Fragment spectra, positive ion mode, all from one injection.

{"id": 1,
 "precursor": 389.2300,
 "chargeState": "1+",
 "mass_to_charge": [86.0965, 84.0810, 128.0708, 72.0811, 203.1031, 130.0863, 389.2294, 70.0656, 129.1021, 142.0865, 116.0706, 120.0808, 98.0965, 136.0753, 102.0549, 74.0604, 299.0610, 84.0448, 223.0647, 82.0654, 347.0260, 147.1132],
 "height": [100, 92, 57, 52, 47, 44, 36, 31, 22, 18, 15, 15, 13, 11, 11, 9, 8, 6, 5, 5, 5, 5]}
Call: Likely formula C18H32N2O7 ([M+H]+, ion C18H33N2O7+). Class: Carboxylic acids and derivatives. (p = 0.90). Eluted at 1.7 min.
Peaks:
70.0656 C4H8N+
72.0811 C4H10N+
74.0604 C3H8NO+
82.0654 C5H8N+
84.0448 C4H6NO+
84.0810 C5H10N+
86.0965 C5H12N+
98.0965 C6H12N+
102.0549 C4H8NO2+
116.0706 C5H10NO2+
120.0808 C8H10N+
128.0708 C6H10NO2+
129.1021 C6H13N2O+
130.0863 C6H12NO2+
136.0753 C8H10NO+
142.0865 C7H12NO2+
147.1132 C6H15N2O2+
203.1031 C8H15N2O4+ (C10H18O3 lost)
389.2294 C18H33N2O7+ precursor

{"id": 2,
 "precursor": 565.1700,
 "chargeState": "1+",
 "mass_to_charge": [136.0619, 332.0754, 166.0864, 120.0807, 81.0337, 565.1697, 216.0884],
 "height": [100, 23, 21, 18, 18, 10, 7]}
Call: Likely formula C20H25N10O8P ([M+H]+, ion C20H26N10O8P+). (p = 0.94). Eluted at 0.6 min.
Candidates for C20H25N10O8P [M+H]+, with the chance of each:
dApdA, Nc1ncnc2c1ncn2C1CC(O)C(COP(=O)(O)OC2CC(n3cnc4c(N)ncnc43)OC2CO)O1 0.26
Nc1ncnc2c1ncn2C1CC(O)C(COP(=O)(O)OCC2OC(n3cnc4c(N)ncnc43)CC2O)O1 0.19
none of these 0.55
Peaks:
81.0337 C5H5O+
120.0807 C8H10N+
136.0619 C5H6N5+
565.1697 C20H26N10O8P+ precursor

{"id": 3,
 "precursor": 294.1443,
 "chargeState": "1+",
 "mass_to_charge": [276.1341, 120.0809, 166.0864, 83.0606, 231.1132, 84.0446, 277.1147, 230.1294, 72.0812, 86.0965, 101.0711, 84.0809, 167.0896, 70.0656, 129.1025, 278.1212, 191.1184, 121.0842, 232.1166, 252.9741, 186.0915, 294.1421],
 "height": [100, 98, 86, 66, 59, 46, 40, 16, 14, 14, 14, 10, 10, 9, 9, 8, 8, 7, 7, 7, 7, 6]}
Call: The ion is C14H20N3O4+. (p = 1.00). Eluted at 1.0 min.
Peaks:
70.0656 C4H8N+
72.0812 C4H10N+
83.0606 C4H7N2+
84.0446 C4H6NO+
84.0809 C5H10N+
86.0965 C5H12N+
101.0711 C4H9N2O+ (C10H11NO3 lost)
120.0809 C8H10N+ (C6H10N2O4 lost)
129.1025 C6H13N2O+ (C8H7NO3 lost)
166.0864 C9H12NO2+ (C5H8N2O2 lost)
186.0915 C12H12NO+ (C2H8N2O3 lost)
191.1184 C11H15N2O+ (C3H5NO3 lost)
230.1294 C13H16N3O+ (CH2O2 + H2O lost)
231.1132 C13H15N2O2+ (CH5NO2 lost)
276.1341 C14H18N3O3+ (H2O lost)
294.1421 C14H20N3O4+ precursor

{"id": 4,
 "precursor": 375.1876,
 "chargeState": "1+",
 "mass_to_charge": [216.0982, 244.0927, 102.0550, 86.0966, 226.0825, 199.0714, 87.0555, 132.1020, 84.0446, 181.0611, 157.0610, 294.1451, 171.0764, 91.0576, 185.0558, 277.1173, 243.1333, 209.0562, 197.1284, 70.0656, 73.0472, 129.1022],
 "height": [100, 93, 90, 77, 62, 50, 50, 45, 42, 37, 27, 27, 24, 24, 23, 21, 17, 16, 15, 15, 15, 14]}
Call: Likely formula C15H26N4O7 ([M+H]+, ion C15H27N4O7+). (p = 0.97). Eluted at 1.0 min.
Candidates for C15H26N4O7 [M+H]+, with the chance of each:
Asn-Glu-Ile, CCC(C)C(NC(=O)C(CCC(=O)O)NC(=O)C(N)CC(N)=O)C(=O)O 0.09
Asn-Glu-Leu, CC(C)CC(NC(=O)C(CCC(=O)O)NC(=O)C(N)CC(N)=O)C(=O)O 0.06
none of these 0.85
Peaks:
70.0656 C4H8N+
84.0446 C4H6NO+
86.0966 C5H12N+
87.0555 C3H7N2O+
102.0550 C4H8NO2+
129.1022 C6H13N2O+
132.1020 C6H14NO2+
157.0610 C6H9N2O3+
171.0764 C7H11N2O3+
181.0611 C8H9N2O3+ (C7H18N2O4 lost)
185.0558 C7H9N2O4+ (C8H18N2O3 lost)
197.1284 C10H17N2O2+ (C5H10N2O5 lost)
199.0714 C8H11N2O4+ (C7H16N2O3 lost)
216.0982 C8H14N3O4+ (C7H13NO3 lost)
226.0825 C9H12N3O4+ (C6H15NO3 lost)
243.1333 C11H19N2O4+ (C4H8N2O3 lost)
244.0927 C9H14N3O5+ (C6H13NO2 lost)
277.1173 C14H17N2O4+ (CH10N2O3 lost)
294.1451 C14H20N3O4+ (CH7NO3 lost)

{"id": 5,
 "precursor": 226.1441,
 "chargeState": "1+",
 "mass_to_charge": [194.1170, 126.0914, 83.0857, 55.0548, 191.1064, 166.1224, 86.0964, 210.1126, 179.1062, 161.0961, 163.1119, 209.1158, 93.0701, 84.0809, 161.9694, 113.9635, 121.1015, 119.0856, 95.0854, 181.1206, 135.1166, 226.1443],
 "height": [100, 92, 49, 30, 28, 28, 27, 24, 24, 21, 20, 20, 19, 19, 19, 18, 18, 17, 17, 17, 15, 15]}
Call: Likely formula C12H19NO3 ([M+H]+, ion C12H20NO3+). (p = 0.91). Eluted at 2.3 min.
Peaks:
55.0548 C4H7+ (C8H13NO3 lost)
83.0857 C6H11+ (C6H9NO3 lost)
84.0809 C5H10N+ (C7H10O3 lost)
86.0964 C5H12N+ (C7H8O3 lost)
93.0701 C7H9+ (C5H11NO3 lost)
95.0854 C7H11+ (C5H9NO3 lost)
119.0856 C9H11+ (C3H9NO3 lost)
126.0914 C7H12NO+ (C5H8O2 lost)
135.1166 C10H15+ (C2H5NO3 lost)
161.0961 C11H13O+ (CH7NO2 lost)
163.1119 C11H15O+ (CH5NO2 lost)
166.1224 C10H16NO+ (C2H4O2 lost)
179.1062 C11H15O2+ (CH5NO lost)
191.1064 C12H15O2+ (H2O + NH3 lost)
194.1170 C11H16NO2+ (CH4O lost)
209.1158 C12H17O3+ (NH3 lost)
210.1126 C11H16NO3+ (CH4 lost)
226.1443 C12H20NO3+ precursor

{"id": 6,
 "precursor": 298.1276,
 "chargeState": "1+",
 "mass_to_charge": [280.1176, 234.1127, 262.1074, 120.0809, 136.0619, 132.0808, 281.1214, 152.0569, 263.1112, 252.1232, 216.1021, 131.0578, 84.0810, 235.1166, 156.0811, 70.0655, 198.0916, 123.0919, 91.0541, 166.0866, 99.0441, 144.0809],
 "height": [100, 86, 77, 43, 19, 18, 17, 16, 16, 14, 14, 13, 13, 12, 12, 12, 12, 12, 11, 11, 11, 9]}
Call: Likely formula C14H19NO6 ([M+H]+, ion C14H20NO6+). Class: Carboxylic acids and derivatives. (p = 0.94). Eluted at 0.6 min.
Candidates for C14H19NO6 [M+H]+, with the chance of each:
O=C(O)C(Cc1ccccc1)NCC1(O)OCC(O)C1O 0.24
O=C(O)C(Cc1ccccc1)NCC(=O)C(O)C(O)CO 0.19
none of these 0.57
Peaks:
70.0655 C4H8N+
84.0810 C5H10N+
91.0541 C7H7+
99.0441 C5H7O2+ (C9H13NO4 lost)
120.0809 C8H10N+ (C6H10O6 lost)
132.0808 C9H10N+ (C5H10O6 lost)
144.0809 C10H10N+ (C4H10O6 lost)
156.0811 C11H10N+ (C3H10O6 lost)
166.0866 C9H12NO2+ (C5H8O4 lost)
198.0916 C13H12NO+ (CH8O5 lost)
216.1021 C13H14NO2+ (CH6O4 lost)
234.1127 C13H16NO3+ (CH2O2 + H2O lost)
252.1232 C13H18NO4+ (CH2O2 lost)
262.1074 C14H16NO4+ (2 H2O lost)
280.1176 C14H18NO5+ (H2O lost)

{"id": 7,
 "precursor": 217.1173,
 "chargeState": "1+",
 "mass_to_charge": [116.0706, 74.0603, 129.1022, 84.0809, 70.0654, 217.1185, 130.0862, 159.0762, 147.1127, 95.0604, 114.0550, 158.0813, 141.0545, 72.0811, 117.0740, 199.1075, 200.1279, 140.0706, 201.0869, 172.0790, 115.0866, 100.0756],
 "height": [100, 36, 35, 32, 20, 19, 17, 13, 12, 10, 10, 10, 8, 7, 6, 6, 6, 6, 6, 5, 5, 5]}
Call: Likely formula C9H16N2O4 ([M+H]+, ion C9H17N2O4+). Class: Carboxylic acids and derivatives. (p = 0.94). Eluted at 0.4 min.
Candidates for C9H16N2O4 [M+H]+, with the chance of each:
H-thr-pro-oh, CC(O)C(N)C(=O)N1CCCC1C(=O)O 0.45
none of these 0.55
Peaks:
70.0654 C4H8N+ (C5H9NO4 lost)
72.0811 C4H10N+ (C5H7NO4 lost)
74.0603 C3H8NO+ (C6H9NO3 lost)
84.0809 C5H10N+ (C4H7NO4 lost)
95.0604 C5H7N2+ (C4H10O4 lost)
100.0756 C5H10NO+ (C4H7NO3 lost)
114.0550 C5H8NO2+ (C4H9NO2 lost)
115.0866 C5H11N2O+ (C4H6O3 lost)
116.0706 C5H10NO2+ (C4H7NO2 lost)
129.1022 C6H13N2O+ (C3H4O3 lost)
130.0862 C6H12NO2+ (C3H5NO2 lost)
140.0706 C7H10NO2+ (C2H7NO2 lost)
141.0545 C7H9O3+ (C2H8N2O lost)
147.1127 C6H15N2O2+ (C3H2O2 lost)
158.0813 C7H12NO3+ (C2H5NO lost)
159.0762 C6H11N2O3+ (C3H6O lost)
199.1075 C9H15N2O3+ (H2O lost)
201.0869 C8H13N2O4+ (CH4 lost)
217.1185 C9H17N2O4+ precursor

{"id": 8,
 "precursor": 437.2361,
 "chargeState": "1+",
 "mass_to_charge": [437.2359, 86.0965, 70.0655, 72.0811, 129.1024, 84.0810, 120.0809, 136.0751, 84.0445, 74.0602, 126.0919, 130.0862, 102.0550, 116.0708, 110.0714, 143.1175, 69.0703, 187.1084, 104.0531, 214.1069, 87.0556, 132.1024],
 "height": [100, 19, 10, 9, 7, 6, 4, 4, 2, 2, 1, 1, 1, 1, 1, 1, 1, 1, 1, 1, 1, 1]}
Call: The ion is C21H33N4O6+. Another ion of the same compound would help confirm this. (p = 0.90). Eluted at 2.2 min.
Peaks:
69.0703 C5H9+
70.0655 C4H8N+
72.0811 C4H10N+
74.0602 C3H8NO+
84.0445 C4H6NO+
84.0810 C5H10N+
86.0965 C5H12N+
102.0550 C4H8NO2+
110.0714 C5H8N3+
116.0708 C5H10NO2+
120.0809 C8H10N+
126.0919 C7H12NO+
129.1024 C6H13N2O+
130.0862 C6H12NO2+
136.0751 C8H10NO+
143.1175 C7H15N2O+
187.1084 C8H15N2O3+
214.1069 C10H16NO4+
437.2359 C21H33N4O6+ precursor

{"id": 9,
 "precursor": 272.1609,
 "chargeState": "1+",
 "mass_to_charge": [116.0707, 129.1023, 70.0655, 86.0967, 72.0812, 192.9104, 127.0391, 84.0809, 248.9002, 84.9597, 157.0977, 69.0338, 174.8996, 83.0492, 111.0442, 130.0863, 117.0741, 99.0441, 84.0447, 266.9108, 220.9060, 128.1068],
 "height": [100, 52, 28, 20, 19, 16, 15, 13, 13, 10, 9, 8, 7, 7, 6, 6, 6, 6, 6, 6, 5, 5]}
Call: Likely formula C12H21N3O4 ([M+H]+, ion C12H22N3O4+). (p = 0.94). Eluted at 0.8 min.
Candidates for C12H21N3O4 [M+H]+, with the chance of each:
Val-Gly-Pro, CC(C)C(N)C(=O)NCC(=O)N1CCCC1C(=O)O 0.08
Gly-Val-Pro, CC(C)C(NC(=O)CN)C(=O)N1CCCC1C(=O)O 0.08
none of these 0.84
Peaks:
69.0338 C4H5O+
70.0655 C4H8N+
72.0812 C4H10N+
83.0492 C5H7O+ (C7H15N3O3 lost)
84.0447 C4H6NO+ (C8H16N2O3 lost)
84.0809 C5H10N+ (C7H12N2O4 lost)
86.0967 C5H12N+ (C7H10N2O4 lost)
99.0441 C5H7O2+ (C7H15N3O2 lost)
111.0442 C6H7O2+ (C6H15N3O2 lost)
116.0707 C5H10NO2+ (C7H12N2O2 lost)
127.0391 C6H7O3+ (C6H15N3O lost)
128.1068 C7H14NO+ (C5H8N2O3 lost)
129.1023 C6H13N2O+ (C6H9NO3 lost)
130.0863 C6H12NO2+ (C6H10N2O2 lost)
157.0977 C7H13N2O2+ (C5H9NO2 lost)

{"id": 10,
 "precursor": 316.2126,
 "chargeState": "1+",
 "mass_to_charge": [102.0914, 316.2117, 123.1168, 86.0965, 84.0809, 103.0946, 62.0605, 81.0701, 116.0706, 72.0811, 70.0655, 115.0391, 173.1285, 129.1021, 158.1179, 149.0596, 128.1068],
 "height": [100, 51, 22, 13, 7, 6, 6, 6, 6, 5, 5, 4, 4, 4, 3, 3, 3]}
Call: Likely formula C16H29NO5 ([M+H]+, ion C16H30NO5+). (p = 0.95). Eluted at 1.8 min.
Candidates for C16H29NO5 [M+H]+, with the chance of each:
COC(=O)CCC(=O)OCCN1C(C)(C)CC(O)CC1(C)C 0.10
CC1(C)CC(OC(=O)CCCC(=O)O)CC(C)(C)N1CCO (in silico) 0.04
COC(=O)CCC(=O)OC1CC(C)(C)N(CCO)C(C)(C)C1 (in silico) 0.04
none of these 0.82
Peaks:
62.0605 C2H8NO+
70.0655 C4H8N+
72.0811 C4H10N+
81.0701 C6H9+
84.0809 C5H10N+
86.0965 C5H12N+
102.0914 C5H12NO+
116.0706 C5H10NO2+
123.1168 C9H15+ (C7H15NO5 lost)
316.2117 C16H30NO5+ precursor

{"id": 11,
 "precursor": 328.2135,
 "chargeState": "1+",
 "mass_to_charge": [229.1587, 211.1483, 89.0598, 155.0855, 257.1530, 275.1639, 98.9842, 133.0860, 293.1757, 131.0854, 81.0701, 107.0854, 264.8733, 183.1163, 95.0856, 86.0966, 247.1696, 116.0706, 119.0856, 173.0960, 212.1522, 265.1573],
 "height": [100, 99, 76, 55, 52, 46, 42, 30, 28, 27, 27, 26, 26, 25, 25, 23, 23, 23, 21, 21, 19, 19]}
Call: The ion is C17H30NO5+. (p = 0.93). Eluted at 2.6 min.
Peaks:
81.0701 C6H9+
95.0856 C7H11+
107.0854 C8H11+
119.0856 C9H11+
131.0854 C10H11+ (C7H19NO5 lost)
155.0855 C12H11+ (C5H19NO5 lost)
173.0960 C12H13O+ (C5H17NO4 lost)
183.1163 C14H15+ (C3H15NO5 lost)
211.1483 C16H19+ (CH11NO5 lost)
229.1587 C16H21O+ (CH9NO4 lost)
247.1696 C16H23O2+ (CH7NO3 lost)
257.1530 C17H21O2+ (H9NO3 lost)
275.1639 C17H23O3+ (2 H2O + NH3 lost)
293.1757 C17H25O4+ (H2O + NH3 lost)

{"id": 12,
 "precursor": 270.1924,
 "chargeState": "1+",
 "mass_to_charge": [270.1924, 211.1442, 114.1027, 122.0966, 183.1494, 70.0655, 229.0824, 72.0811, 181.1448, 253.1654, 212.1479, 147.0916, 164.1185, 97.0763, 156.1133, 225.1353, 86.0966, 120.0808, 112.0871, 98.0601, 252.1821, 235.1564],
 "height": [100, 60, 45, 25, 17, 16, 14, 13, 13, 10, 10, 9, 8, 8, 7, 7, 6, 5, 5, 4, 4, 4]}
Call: Likely formula C12H23N5O2 ([M+H]+, ion C12H24N5O2+). (p = 0.78). Eluted at 1.0 min.
Candidates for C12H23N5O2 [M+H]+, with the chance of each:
cyclo(L-Leu-Arg), CC(C)CC1NC(=O)C(CCCNC(=N)N)NC1=O 0.32
CCC(C)C1NC(=O)C(CCCNC(=N)N)NC1=O (in silico) 0.03
none of these 0.65
Peaks:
70.0655 C4H8N+
72.0811 C4H10N+ (C8H14N4O2 lost)
86.0966 C5H12N+ (C7H12N4O2 lost)
97.0763 C5H9N2+ (C7H15N3O2 lost)
98.0601 C5H8NO+ (C7H16N4O lost)
112.0871 C5H10N3+ (C7H14N2O2 lost)
114.1027 C5H12N3+ (C7H12N2O2 lost)
120.0808 C8H10N+ (C4H14N4O2 lost)
122.0966 C8H12N+ (C4H12N4O2 lost)
147.0916 C9H11N2+ (C3H13N3O2 lost)
156.1133 C7H14N3O+ (C5H10N2O lost)
164.1185 C9H14N3+ (C3H10N2O2 lost)
181.1448 C9H17N4+ (C3H7NO2 lost)
183.1494 C10H19N2O+ (C2H5N3O lost)
211.1442 C11H19N2O2+ (CH5N3 lost)
225.1353 C10H17N4O2+ (C2H7N lost)
235.1564 C12H19N4O+ (H2O + NH3 lost)
252.1821 C12H22N5O+ (H2O lost)
253.1654 C12H21N4O2+ (NH3 lost)
270.1924 C12H24N5O2+ precursor

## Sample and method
Species: Rattus norvegicus
Instrument: Q Exactive
Preparation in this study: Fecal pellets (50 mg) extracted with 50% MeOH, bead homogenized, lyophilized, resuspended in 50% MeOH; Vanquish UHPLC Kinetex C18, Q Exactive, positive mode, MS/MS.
Material: feces
Title: ONR RatStudy
MassIVE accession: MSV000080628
